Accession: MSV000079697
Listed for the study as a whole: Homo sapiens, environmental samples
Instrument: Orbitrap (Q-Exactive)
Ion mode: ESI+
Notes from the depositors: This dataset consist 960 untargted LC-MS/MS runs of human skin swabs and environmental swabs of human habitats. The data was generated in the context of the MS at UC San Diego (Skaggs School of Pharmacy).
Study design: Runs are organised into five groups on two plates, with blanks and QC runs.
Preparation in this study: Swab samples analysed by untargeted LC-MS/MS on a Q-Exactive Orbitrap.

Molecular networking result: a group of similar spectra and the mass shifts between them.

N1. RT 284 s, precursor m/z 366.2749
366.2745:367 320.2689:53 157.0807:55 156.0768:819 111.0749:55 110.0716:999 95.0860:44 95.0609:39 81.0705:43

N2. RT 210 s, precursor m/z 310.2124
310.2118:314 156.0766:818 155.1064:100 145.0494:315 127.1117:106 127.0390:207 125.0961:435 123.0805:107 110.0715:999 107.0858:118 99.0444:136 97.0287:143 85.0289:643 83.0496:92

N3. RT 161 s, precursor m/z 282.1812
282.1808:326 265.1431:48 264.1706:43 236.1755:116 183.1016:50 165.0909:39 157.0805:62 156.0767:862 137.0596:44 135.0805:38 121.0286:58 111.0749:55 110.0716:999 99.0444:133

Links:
N1 vs N3: delta m/z 84.0938, +C6H12
N1 vs N2: delta m/z 56.0625, +C4H8

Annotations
N3: Diagnostic: 110.0716 histidine immonium. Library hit: CCCCCCCC(=O)NC(Cc1c[nH]cn1)C(=O)O; C14H23N3O3; [M+H]+.
N1: Main product ions: 320.2689 C19H34N3O+, 156.0768 C6H10N3O2+, 110.0716 C5H8N3+. Ion C20H36N3O3+, likely [M+H]+ of C20H35N3O3; structure open. Class: Carboxylic acids and derivatives. Confidence 0.96.
N2: Diagnostic: 110.0715 histidine immonium. [M+H]+, C16H27N3O3, CCCCCCCCCC(=O)NC(Cc1c[nH]cn1)C(=O)O, C10:0 N-Acyl Histidine [level 2]
